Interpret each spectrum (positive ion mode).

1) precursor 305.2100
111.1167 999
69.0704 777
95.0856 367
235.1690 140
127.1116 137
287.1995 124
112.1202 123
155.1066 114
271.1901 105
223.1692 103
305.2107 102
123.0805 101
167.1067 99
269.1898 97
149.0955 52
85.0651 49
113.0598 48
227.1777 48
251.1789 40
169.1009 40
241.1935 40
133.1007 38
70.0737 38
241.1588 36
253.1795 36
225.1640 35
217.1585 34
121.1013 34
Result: The ion is C19H29O3+. Eluted at 7.8 min.
Peak formulas, by exact mass: 305.2107 = precursor; 287.1995 = C19H27O2+ loss of H2O; 269.1898 = C19H25O+ loss of 2 H2O; 251.1789 = C19H23+ loss of 3 H2O; 235.1690 = C15H23O2+ loss of C4H6O; 223.1692 = C14H23O2+ loss of C5H6O; 167.1067 = C10H15O2+; 155.1066 = C9H15O2+; 149.0955 = C10H13O+; 127.1116 = C8H15O+; 123.0805 = C8H11O+; 113.0598 = C6H9O2+; 111.1167 = C8H15+; 95.0856 = C7H11+; 85.0651 = C5H9O+; 69.0704 = C5H9+

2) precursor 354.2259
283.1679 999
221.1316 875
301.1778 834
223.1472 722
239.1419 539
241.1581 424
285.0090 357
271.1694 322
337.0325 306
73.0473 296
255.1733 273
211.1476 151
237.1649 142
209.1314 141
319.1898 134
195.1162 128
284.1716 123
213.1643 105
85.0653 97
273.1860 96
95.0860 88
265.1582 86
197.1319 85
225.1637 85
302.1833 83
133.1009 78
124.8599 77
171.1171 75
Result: Likely formula C19H28O5 ([M+NH4]+, ion C19H32NO5+). Eluted at 7.8 min.
Peak formulas, by exact mass: 319.1898 = C19H27O4+ loss of H2O + NH3; 301.1778 = C19H25O3+ loss of 2 H2O + NH3; 283.1679 = C19H23O2+ loss of H9NO3; 273.1860 = C18H25O2+ loss of CH7NO3; 271.1694 = C18H23O2+ loss of CH9NO3; 265.1582 = C19H21O+ loss of H11NO4; 255.1733 = C18H23O+ loss of CH9NO4; 241.1581 = C17H21O+; 239.1419 = C17H19O+; 237.1649 = C18H21+; 225.1637 = C17H21+; 223.1472 = C17H19+; 221.1316 = C17H17+; 213.1643 = C16H21+; 211.1476 = C16H19+; 209.1314 = C16H17+; 171.1171 = C13H15+; 133.1009 = C10H13+; 95.0860 = C7H11+; 85.0653 = C5H9O+

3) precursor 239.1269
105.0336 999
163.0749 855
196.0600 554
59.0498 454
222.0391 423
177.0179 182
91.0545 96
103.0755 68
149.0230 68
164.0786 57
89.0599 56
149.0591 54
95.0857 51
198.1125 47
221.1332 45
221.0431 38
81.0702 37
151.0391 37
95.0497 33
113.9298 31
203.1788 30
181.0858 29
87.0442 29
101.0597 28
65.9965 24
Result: Likely formula C13H18O4 ([M+H]+, ion C13H19O4+). Eluted at 7.8 min.
Peak formulas, by exact mass: 163.0749 = C10H11O2+ loss of C3H8O2; 149.0591 = C9H9O2+ loss of C4H10O2; 105.0336 = C7H5O+; 103.0755 = C5H11O2+; 95.0857 = C7H11+; 91.0545 = C7H7+; 89.0599 = C4H9O2+; 59.0498 = C3H7O+
Structure candidates for C13H18O4 [M+H]+, most likely first: 14% 2-[2-(2-methoxyethoxy)ethoxy]-1-phenylethanone, COCCOCCOCC(=O)c1ccccc1; 9% 1-(2-hydroxypropoxy)propan-2-yl benzoate, CC(O)COCC(C)OC(=O)c1ccccc1; 77% not listed

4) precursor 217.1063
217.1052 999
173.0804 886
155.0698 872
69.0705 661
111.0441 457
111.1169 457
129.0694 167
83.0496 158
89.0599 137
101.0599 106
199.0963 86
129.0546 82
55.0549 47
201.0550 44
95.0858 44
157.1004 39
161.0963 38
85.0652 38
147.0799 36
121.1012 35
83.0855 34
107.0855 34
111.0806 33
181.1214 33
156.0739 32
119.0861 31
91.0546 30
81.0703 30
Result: Unassigned. Eluted at 7.9 min.

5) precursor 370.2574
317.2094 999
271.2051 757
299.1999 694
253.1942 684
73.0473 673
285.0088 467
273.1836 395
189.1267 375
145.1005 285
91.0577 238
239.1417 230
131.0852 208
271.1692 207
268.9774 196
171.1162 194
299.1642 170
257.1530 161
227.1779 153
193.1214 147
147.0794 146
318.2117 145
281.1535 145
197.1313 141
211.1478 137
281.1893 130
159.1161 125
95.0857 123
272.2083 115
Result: Likely formula C20H32O5 ([M+NH4]+, ion C20H36NO5+). Likely class: Prenol lipids. Eluted at 7.9 min.
Peak formulas, by exact mass: 317.2094 = C20H29O3+ loss of 2 H2O + NH3; 299.1999 = C20H27O2+ loss of H9NO3; 281.1893 = C20H25O+ loss of H11NO4; 273.1836 = C18H25O2+ loss of C2H11NO3; 271.2051 = C19H27O+ loss of CH9NO4; 271.1692 = C18H23O2+ loss of C2H13NO3; 257.1530 = C17H21O2+; 253.1942 = C19H25+; 239.1417 = C17H19O+; 227.1779 = C17H23+; 197.1313 = C15H17+; 193.1214 = C12H17O2+; 189.1267 = C13H17O+; 171.1162 = C13H15+; 159.1161 = C12H15+; 147.0794 = C10H11O+; 145.1005 = C11H13+; 131.0852 = C10H11+; 95.0857 = C7H11+

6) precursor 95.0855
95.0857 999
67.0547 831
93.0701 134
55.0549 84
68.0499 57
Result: The ion is C7H11+. Possibly formed in the source. Eluted at 7.9 min.
Peak formulas, by exact mass: 95.0857 = precursor; 67.0547 = C5H7+ loss of C2H4; 55.0549 = C4H7+ loss of C3H4

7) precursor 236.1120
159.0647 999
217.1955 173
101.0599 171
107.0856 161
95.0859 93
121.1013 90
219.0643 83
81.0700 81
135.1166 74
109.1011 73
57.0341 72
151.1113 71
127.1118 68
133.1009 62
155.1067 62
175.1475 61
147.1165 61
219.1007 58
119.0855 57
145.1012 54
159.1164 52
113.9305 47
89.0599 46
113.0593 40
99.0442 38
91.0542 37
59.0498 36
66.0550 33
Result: Likely formula C9H14O6 ([M+NH4]+, ion C9H18NO6+). Eluted at 8.0 min.
Peak formulas, by exact mass: 159.0647 = C7H11O4+ loss of C2H7NO2; 127.1118 = C8H15O+; 113.0593 = C6H9O2+; 109.1011 = C8H13+; 107.0856 = C8H11+; 101.0599 = C5H9O2+; 95.0859 = C7H11+; 89.0599 = C4H9O2+; 81.0700 = C6H9+; 57.0341 = C3H5O+
Structure candidates for C9H14O6 [M+NH4]+, most likely first: 23% 1,1-diacetyloxypropan-2-yl acetate, CC(=O)OC(C)C(OC(C)=O)OC(C)=O; 22% triacetin, CC(=O)OCC(COC(C)=O)OC(C)=O; 55% not listed

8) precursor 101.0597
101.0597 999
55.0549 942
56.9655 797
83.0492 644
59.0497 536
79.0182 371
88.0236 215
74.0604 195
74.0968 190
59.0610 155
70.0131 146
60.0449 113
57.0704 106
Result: Likely formula C5H8O2 ([M+H]+, ion C5H9O2+). Eluted at 8.0 min.
Peak formulas, by exact mass: 101.0597 = precursor; 83.0492 = C5H7O+ loss of H2O; 59.0497 = C3H7O+ loss of C2H2O; 57.0704 = C4H9+ loss of CO2; 55.0549 = C4H7+ loss of CH2O2
Structure candidates for C5H8O2 [M+H]+, most likely first: 11% Acetylacetone, CC(=O)CC(C)=O; 4% Gamma-Valerolactone, CC1CCC(=O)O1; 4% 3,3-Dimethylacrylic acid, CC(C)=CC(=O)O; 4% Glutaraldehyde, O=CCCCC=O; 3% Tiglic acid, CC=C(C)C(=O)O; 74% not listed

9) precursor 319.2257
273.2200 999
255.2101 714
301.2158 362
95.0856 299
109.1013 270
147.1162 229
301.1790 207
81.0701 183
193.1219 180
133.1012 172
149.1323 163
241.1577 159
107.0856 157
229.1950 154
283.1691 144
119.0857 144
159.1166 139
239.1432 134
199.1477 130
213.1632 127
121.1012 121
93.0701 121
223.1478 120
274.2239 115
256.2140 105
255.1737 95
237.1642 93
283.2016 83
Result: The ion is C20H31O3+. Eluted at 8.0 min.
Peak formulas, by exact mass: 301.2158 = C20H29O2+ loss of H2O; 273.2200 = C19H29O+ loss of CH2O2; 255.2101 = C19H27+ loss of CH2O2 + H2O; 255.1737 = C18H23O+ loss of C2H8O2; 241.1577 = C17H21O+ loss of C3H10O2; 239.1432 = C17H19O+ loss of C3H12O2; 237.1642 = C18H21+ loss of C2H10O3; 229.1950 = C17H25+ loss of C3H6O3; 223.1478 = C17H19+ loss of C3H12O3; 213.1632 = C16H21+; 199.1477 = C15H19+; 193.1219 = C12H17O2+; 159.1166 = C12H15+; 149.1323 = C11H17+; 147.1162 = C11H15+; 133.1012 = C10H13+; 121.1012 = C9H13+; 119.0857 = C9H11+; 109.1013 = C8H13+; 107.0856 = C8H11+; 95.0856 = C7H11+; 93.0701 = C7H9+; 81.0701 = C6H9+

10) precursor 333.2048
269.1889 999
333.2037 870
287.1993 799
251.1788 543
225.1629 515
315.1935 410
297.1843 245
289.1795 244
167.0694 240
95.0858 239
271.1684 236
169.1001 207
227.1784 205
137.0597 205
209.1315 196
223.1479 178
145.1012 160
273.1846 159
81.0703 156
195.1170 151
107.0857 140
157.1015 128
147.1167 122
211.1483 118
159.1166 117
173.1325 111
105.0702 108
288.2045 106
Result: The ion is C20H29O4+. Eluted at 8.1 min.
Peak formulas, by exact mass: 333.2037 = precursor; 315.1935 = C20H27O3+ loss of H2O; 297.1843 = C20H25O2+ loss of 2 H2O; 289.1795 = C18H25O3+ loss of C2H4O; 287.1993 = C19H27O2+ loss of CH2O2; 273.1846 = C18H25O2+ loss of C2H4O2; 271.1684 = C18H23O2+ loss of C2H6O2; 269.1889 = C19H25O+ loss of CH2O2 + H2O; 251.1788 = C19H23+ loss of CH6O4; 227.1784 = C17H23+; 225.1629 = C17H21+; 223.1479 = C17H19+; 211.1483 = C16H19+; 173.1325 = C13H17+; 169.1001 = C13H13+; 167.0694 = C9H11O3+; 159.1166 = C12H15+; 157.1015 = C12H13+; 147.1167 = C11H15+; 145.1012 = C11H13+; 137.0597 = C8H9O2+; 107.0857 = C8H11+; 105.0702 = C8H9+; 95.0858 = C7H11+; 81.0703 = C6H9+

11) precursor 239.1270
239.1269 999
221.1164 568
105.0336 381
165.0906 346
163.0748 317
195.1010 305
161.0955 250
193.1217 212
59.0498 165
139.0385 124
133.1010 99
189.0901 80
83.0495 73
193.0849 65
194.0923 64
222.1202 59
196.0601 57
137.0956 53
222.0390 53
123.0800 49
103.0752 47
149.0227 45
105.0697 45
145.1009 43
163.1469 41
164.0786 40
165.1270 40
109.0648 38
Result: Likely formula C13H18O4 ([M+H]+, ion C13H19O4+). Eluted at 8.2 min.
Peak formulas, by exact mass: 239.1269 = precursor; 221.1164 = C13H17O3+ loss of H2O; 195.1010 = C11H15O3+ loss of C2H4O; 193.1217 = C12H17O2+ loss of CH2O2; 193.0849 = C11H13O3+ loss of C2H6O; 189.0901 = C12H13O2+ loss of CH6O2; 165.1270 = C11H17O+ loss of C2H2O3; 165.0906 = C10H13O2+ loss of C3H6O2; 163.0748 = C10H11O2+ loss of C3H8O2; 161.0955 = C11H13O+ loss of C2H6O3; 145.1009 = C11H13+ loss of C2H6O4; 139.0385 = C7H7O3+; 137.0956 = C9H13O+; 133.1010 = C10H13+; 123.0800 = C8H11O+; 109.0648 = C7H9O+; 105.0697 = C8H9+; 105.0336 = C7H5O+; 103.0752 = C5H11O2+; 83.0495 = C5H7O+; 59.0498 = C3H7O+
Structure candidates for C13H18O4 [M+H]+, most likely first: 11% 9-Hydroxylarone, CCC(O)C=C(C)c1cc(OC)c(C)c(=O)o1; 5% Marinopyrone A, COc1c(C)c(C=CC(C)CO)oc(=O)c1C; 4% COc1cc(C=CC(C)C(C)O)oc(=O)c1C (in silico); 3% COc1cc(=O)oc(C=CC(C)C(C)O)c1C (in silico); 3% COc1cc(C(C)=CCC(C)O)oc(=O)c1C (in silico); 74% not listed

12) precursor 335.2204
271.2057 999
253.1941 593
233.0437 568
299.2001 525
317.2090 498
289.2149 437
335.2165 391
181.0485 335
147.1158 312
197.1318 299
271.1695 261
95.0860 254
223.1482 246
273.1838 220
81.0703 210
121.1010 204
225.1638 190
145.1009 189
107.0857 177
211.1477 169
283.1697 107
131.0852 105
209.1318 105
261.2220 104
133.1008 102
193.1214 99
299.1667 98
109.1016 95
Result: The ion is C20H31O4+. Eluted at 8.3 min.
Peak formulas, by exact mass: 317.2090 = C20H29O3+ loss of H2O; 299.2001 = C20H27O2+ loss of 2 H2O; 289.2149 = C19H29O2+ loss of CH2O2; 283.1697 = C19H23O2+ loss of CH8O2; 273.1838 = C18H25O2+ loss of C2H6O2; 271.2057 = C19H27O+ loss of CH2O2 + H2O; 271.1695 = C18H23O2+ loss of C2H8O2; 261.2220 = C18H29O+ loss of C2H2O3; 253.1941 = C19H25+ loss of CH6O4; 225.1638 = C17H21+; 223.1482 = C17H19+; 193.1214 = C12H17O2+; 181.0485 = C9H9O4+; 147.1158 = C11H15+; 145.1009 = C11H13+; 133.1008 = C10H13+; 131.0852 = C10H11+; 121.1010 = C9H13+; 109.1016 = C8H13+; 107.0857 = C8H11+; 95.0860 = C7H11+; 81.0703 = C6H9+

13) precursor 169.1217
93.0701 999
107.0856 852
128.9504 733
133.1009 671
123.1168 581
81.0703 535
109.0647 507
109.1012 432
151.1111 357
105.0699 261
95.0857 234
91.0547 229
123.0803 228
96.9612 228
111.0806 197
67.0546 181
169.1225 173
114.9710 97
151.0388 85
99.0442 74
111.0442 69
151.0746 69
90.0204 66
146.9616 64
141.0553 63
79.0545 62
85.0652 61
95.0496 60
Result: Likely formula C10H16O2 ([M+H]+, ion C10H17O2+). Eluted at 8.3 min.
Peak formulas, by exact mass: 169.1225 = precursor; 151.1111 = C10H15O+ loss of H2O; 133.1009 = C10H13+ loss of 2 H2O; 123.1168 = C9H15+ loss of CH2O2; 123.0803 = C8H11O+ loss of C2H6O; 111.0806 = C7H11O+ loss of C3H6O; 111.0442 = C6H7O2+ loss of C4H10; 109.1012 = C8H13+ loss of C2H4O2; 109.0647 = C7H9O+ loss of C3H8O; 107.0856 = C8H11+ loss of C2H6O2; 105.0699 = C8H9+ loss of C2H8O2; 99.0442 = C5H7O2+ loss of C5H10; 95.0857 = C7H11+ loss of C3H6O2; 95.0496 = C6H7O+ loss of C4H10O; 93.0701 = C7H9+ loss of C3H8O2; 91.0547 = C7H7+ loss of C3H10O2; 85.0652 = C5H9O+ loss of C5H8O; 81.0703 = C6H9+ loss of C4H8O2; 79.0545 = C6H7+ loss of C4H10O2; 67.0546 = C5H7+

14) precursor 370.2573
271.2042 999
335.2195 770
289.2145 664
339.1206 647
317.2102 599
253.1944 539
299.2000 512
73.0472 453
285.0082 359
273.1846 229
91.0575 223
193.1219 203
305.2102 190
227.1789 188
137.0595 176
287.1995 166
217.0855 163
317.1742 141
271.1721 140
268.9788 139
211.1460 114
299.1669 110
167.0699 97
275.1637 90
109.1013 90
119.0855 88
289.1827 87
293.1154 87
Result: Likely formula C20H32O5 ([M+NH4]+, ion C20H36NO5+). Likely class: Prenol lipids. Eluted at 8.3 min.
Peak formulas, by exact mass: 335.2195 = C20H31O4+ loss of H2O + NH3; 317.2102 = C20H29O3+ loss of 2 H2O + NH3; 305.2102 = C19H29O3+ loss of CH7NO2; 299.2000 = C20H27O2+ loss of H9NO3; 289.2145 = C19H29O2+ loss of CH7NO3; 287.1995 = C19H27O2+ loss of CH9NO3; 275.1637 = C17H23O3+ loss of C3H13NO2; 273.1846 = C18H25O2+ loss of C2H11NO3; 271.2042 = C19H27O+ loss of CH9NO4; 253.1944 = C19H25+; 227.1789 = C17H23+; 193.1219 = C12H17O2+; 167.0699 = C9H11O3+; 137.0595 = C8H9O2+; 119.0855 = C9H11+; 109.1013 = C8H13+

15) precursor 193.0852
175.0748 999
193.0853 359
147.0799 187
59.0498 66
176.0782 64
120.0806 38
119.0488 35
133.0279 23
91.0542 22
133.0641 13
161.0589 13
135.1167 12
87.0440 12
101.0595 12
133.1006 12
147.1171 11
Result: Likely formula C11H12O3 ([M+H]+, ion C11H13O3+). Eluted at 8.3 min.
Peak formulas, by exact mass: 193.0853 = precursor; 175.0748 = C11H11O2+ loss of H2O; 147.0799 = C10H11O+ loss of CH2O2; 59.0498 = C3H7O+

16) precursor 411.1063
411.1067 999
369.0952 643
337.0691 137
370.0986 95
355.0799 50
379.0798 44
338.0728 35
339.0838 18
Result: Likely formula C22H18O8 ([M+H]+, ion C22H19O8+). Likely class: Coumarins and derivatives. Eluted at 8.3 min.
Peak formulas, by exact mass: 411.1067 = precursor; 379.0798 = C21H15O7+ loss of CH4O; 369.0952 = C20H17O7+ loss of C2H2O; 355.0799 = C19H15O7+ loss of C3H4O; 337.0691 = C19H13O6+ loss of C3H6O2
Structure candidates for C22H18O8 [M+H]+, most likely first: 17% Orlandin, COc1cc(=O)oc2c(-c3c(O)cc(C)c4c(OC)cc(=O)oc34)c(O)cc(C)c12; 9% COc1cc(C)c2c(O)cc(=O)oc2c1-c1c(OC)cc(C)c2c(O)cc(=O)oc12; 4% COc1cc(C)c2c(OC)cc(=O)oc2c1-c1c(O)cc(C)c2c(O)cc(=O)oc12 (in silico); 70% not listed

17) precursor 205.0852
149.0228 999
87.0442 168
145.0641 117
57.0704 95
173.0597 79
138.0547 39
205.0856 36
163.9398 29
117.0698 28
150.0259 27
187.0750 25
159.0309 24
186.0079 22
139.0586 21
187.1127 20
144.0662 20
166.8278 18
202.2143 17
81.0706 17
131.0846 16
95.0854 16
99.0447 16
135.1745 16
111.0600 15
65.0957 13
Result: The ion is C12H13O3+. Eluted at 8.4 min.
Peak formulas, by exact mass: 205.0856 = precursor; 173.0597 = C11H9O2+ loss of CH4O; 149.0228 = C8H5O3+ loss of C4H8; 145.0641 = C10H9O+ loss of C2H4O2; 87.0442 = C4H7O2+; 57.0704 = C4H9+

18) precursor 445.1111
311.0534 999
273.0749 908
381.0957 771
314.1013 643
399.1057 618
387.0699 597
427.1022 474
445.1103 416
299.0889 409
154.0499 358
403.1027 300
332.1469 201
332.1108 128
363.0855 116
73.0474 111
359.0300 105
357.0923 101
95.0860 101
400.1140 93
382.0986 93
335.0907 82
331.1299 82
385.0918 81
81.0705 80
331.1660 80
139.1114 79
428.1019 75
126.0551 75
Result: Likely formula C22H20O10 ([M+H]+, ion C22H21O10+). Eluted at 8.4 min.
Peak formulas, by exact mass: 445.1103 = precursor; 427.1022 = C22H19O9+ loss of H2O; 403.1027 = C20H19O9+ loss of C2H2O; 399.1057 = C21H19O8+ loss of CH2O2; 387.0699 = C19H15O9+ loss of C3H6O; 385.0918 = C20H17O8+ loss of C2H4O2; 381.0957 = C21H17O7+ loss of CH2O2 + H2O; 363.0855 = C21H15O6+ loss of CH6O4; 335.0907 = C20H15O5+; 311.0534 = C17H11O6+; 273.0749 = C15H13O5+; 95.0860 = C7H11+; 81.0705 = C6H9+

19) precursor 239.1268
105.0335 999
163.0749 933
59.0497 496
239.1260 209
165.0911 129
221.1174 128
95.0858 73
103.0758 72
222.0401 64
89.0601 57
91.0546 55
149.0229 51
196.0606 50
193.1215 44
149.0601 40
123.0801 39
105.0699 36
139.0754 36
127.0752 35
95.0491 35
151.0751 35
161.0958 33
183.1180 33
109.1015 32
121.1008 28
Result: Likely formula C13H18O4 ([M+H]+, ion C13H19O4+). Eluted at 8.4 min.
Peak formulas, by exact mass: 239.1260 = precursor; 221.1174 = C13H17O3+ loss of H2O; 193.1215 = C12H17O2+ loss of CH2O2; 165.0911 = C10H13O2+ loss of C3H6O2; 163.0749 = C10H11O2+ loss of C3H8O2; 105.0335 = C7H5O+; 103.0758 = C5H11O2+; 95.0858 = C7H11+; 91.0546 = C7H7+; 89.0601 = C4H9O2+; 59.0497 = C3H7O+
Structure candidates for C13H18O4 [M+H]+, most likely first: 14% 2-[2-(2-methoxyethoxy)ethoxy]-1-phenylethanone, COCCOCCOCC(=O)c1ccccc1; 9% 1-(2-hydroxypropoxy)propan-2-yl benzoate, CC(O)COCC(C)OC(=O)c1ccccc1; 77% not listed

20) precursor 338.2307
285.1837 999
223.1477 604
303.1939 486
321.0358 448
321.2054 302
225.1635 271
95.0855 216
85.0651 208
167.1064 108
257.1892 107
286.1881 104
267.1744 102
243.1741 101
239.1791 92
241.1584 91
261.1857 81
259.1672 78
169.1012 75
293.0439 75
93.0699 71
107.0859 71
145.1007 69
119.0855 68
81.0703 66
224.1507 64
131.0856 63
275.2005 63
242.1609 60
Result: Likely formula C19H28O4 ([M+NH4]+, ion C19H32NO4+). Eluted at 8.5 min.
Peak formulas, by exact mass: 321.2054 = C19H29O4+ loss of NH3; 303.1939 = C19H27O3+ loss of H2O + NH3; 285.1837 = C19H25O2+ loss of 2 H2O + NH3; 275.2005 = C18H27O2+ loss of CH5NO2; 267.1744 = C19H23O+ loss of H9NO3; 261.1857 = C17H25O2+ loss of C2H7NO2; 257.1892 = C18H25O+ loss of CH7NO3; 243.1741 = C17H23O+ loss of C2H9NO3; 241.1584 = C17H21O+ loss of C2H11NO3; 239.1791 = C18H23+ loss of CH9NO4; 225.1635 = C17H21+; 223.1477 = C17H19+; 169.1012 = C13H13+; 167.1064 = C10H15O2+; 145.1007 = C11H13+; 131.0856 = C10H11+; 119.0855 = C9H11+; 107.0859 = C8H11+; 95.0855 = C7H11+; 93.0699 = C7H9+; 85.0651 = C5H9O+; 81.0703 = C6H9+

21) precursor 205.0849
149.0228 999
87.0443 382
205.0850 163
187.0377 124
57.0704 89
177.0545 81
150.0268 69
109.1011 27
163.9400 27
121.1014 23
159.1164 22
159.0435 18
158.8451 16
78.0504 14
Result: The ion is C12H13O3+. Eluted at 8.5 min.
Peak formulas, by exact mass: 205.0850 = precursor; 177.0545 = C10H9O3+ loss of C2H4; 149.0228 = C8H5O3+ loss of C4H8; 87.0443 = C4H7O2+; 57.0704 = C4H9+

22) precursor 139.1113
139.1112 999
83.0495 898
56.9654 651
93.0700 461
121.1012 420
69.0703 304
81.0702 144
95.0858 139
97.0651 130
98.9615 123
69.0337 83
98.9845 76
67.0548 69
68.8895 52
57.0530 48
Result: The ion is C9H15O+. Eluted at 8.6 min.
Peak formulas, by exact mass: 139.1112 = precursor; 121.1012 = C9H13+ loss of H2O; 97.0651 = C6H9O+ loss of C3H6; 95.0858 = C7H11+ loss of C2H4O; 93.0700 = C7H9+ loss of C2H6O; 83.0495 = C5H7O+ loss of C4H8; 81.0702 = C6H9+ loss of C3H6O; 69.0703 = C5H9+ loss of C4H6O; 69.0337 = C4H5O+ loss of C5H10; 67.0548 = C5H7+ loss of C4H8O

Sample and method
Listed for the study as a whole: Bacteria, Fungi
Instrument: Q Exactive Plus
Study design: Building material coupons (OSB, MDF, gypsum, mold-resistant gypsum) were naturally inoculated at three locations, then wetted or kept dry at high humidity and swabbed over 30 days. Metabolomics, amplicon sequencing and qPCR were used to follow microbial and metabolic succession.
Material: building material coupon swab
Setting: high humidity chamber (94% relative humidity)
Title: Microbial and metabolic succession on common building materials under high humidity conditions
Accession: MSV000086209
